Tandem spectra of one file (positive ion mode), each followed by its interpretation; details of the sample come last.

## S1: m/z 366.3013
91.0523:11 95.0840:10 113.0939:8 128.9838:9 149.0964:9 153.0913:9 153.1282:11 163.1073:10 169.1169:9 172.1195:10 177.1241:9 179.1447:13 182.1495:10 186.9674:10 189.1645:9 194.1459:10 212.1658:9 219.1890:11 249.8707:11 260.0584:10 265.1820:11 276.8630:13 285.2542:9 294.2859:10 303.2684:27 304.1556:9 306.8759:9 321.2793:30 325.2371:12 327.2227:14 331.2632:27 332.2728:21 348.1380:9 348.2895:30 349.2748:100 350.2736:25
The ion is C22H40NO3+. Retention time: 10.1 min.
Fragment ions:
  91.0523: C7H7+
  95.0840: C7H11+
  149.0964: C10H13O+
  153.0913: C9H13O2+
  153.1282: C10H17O+
  179.1447: C12H19O+
  189.1645: C14H21+
  212.1658: C12H22NO2+
  265.1820: C16H25O3+
  285.2542: C21H33+ (loss of CH7NO3)
  303.2684: C21H35O+ (loss of CH5NO2)
  321.2793: C21H37O2+ (loss of CH3NO)
  331.2632: C22H35O2+ (loss of H2O + NH3)
  348.2895: C22H38NO2+ (loss of H2O)
  349.2748: C22H37O3+ (loss of NH3)

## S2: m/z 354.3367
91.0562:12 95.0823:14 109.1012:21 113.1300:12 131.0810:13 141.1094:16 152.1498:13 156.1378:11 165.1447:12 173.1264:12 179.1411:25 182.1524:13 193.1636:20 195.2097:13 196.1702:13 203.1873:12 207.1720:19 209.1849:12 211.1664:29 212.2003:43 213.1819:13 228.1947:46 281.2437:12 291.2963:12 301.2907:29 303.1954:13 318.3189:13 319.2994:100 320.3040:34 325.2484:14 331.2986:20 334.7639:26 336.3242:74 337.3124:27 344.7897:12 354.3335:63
Best ion formula, uncertain: C22H44NO2+. Retention time: 11.9 min.
Fragment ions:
  109.1012: C8H13+
  156.1378: C9H18NO+
  179.1411: C12H19O+
  182.1524: C11H20NO+
  195.2097: C14H27+
  196.1702: C12H22NO+
  211.1664: C13H23O2+
  212.2003: C13H26NO+
  213.1819: C13H25O2+
  228.1947: C13H26NO2+
  281.2437: C18H33O2+ (loss of C4H11N)
  301.2907: C22H37+ (loss of 2 H2O + NH3)
  319.2994: C22H39O+ (loss of H2O + NH3)
  336.3242: C22H42NO+ (loss of H2O)
  337.3124: C22H41O2+ (loss of NH3)
  354.3335: C22H44NO2+ precursor

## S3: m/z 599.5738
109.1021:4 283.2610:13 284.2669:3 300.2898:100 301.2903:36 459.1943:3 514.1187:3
The ion is C36H75N2O4+. Retention time: 10.7 min.
Fragment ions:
  109.1021: C8H13+
  283.2610: C18H35O2+
  300.2898: C18H38NO2+

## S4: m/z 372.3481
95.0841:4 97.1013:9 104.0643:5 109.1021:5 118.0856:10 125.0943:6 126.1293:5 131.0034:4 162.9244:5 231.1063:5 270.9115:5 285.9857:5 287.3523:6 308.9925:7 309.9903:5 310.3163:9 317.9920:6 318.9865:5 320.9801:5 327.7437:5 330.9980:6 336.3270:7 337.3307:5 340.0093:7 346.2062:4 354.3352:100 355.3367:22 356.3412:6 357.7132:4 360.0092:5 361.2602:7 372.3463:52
The ion is C22H46NO3+. Retention time: 7.5 min.
Fragment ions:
  95.0841: C7H11+
  97.1013: C7H13+
  109.1021: C8H13+
  118.0856: C5H12NO2+
  125.0943: C8H13O+
  126.1293: C8H16N+
  336.3270: C22H42NO+ (loss of 2 H2O)
  354.3352: C22H44NO2+ (loss of H2O)
  372.3463: C22H46NO3+ precursor

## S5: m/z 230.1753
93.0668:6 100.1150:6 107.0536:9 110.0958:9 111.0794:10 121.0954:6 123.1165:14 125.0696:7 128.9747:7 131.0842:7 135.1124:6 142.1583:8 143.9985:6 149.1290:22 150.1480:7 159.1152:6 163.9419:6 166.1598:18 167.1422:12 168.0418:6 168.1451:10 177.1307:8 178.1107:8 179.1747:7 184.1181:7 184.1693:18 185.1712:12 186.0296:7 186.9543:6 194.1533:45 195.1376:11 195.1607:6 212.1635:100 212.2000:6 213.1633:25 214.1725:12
The ion is C12H24NO3+. Retention time: 5.5 min.
Fragment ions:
  110.0958: C7H12N+
  111.0794: C7H11O+
  123.1165: C9H15+
  131.0842: C10H11+ (loss of C2H13NO3)
  142.1583: C9H20N+ (loss of C3H4O3)
  159.1152: C12H15+ (loss of H9NO3)
  166.1598: C11H20N+ (loss of CH2O2 + H2O)
  167.1422: C11H19O+ (loss of CH5NO2)
  184.1693: C11H22NO+ (loss of CH2O2)
  194.1533: C12H20NO+ (loss of 2 H2O)
  195.1376: C12H19O2+ (loss of H2O + NH3)
  212.1635: C12H22NO2+ (loss of H2O)

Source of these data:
Source given for the study: mixed oral bacterial isolates
MS platform: maXis
Preparation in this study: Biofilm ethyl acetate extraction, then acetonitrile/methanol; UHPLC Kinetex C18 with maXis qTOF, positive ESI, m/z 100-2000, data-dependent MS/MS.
Material: biofilm extract
Project: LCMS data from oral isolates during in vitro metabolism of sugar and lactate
Tags: oral bacteria
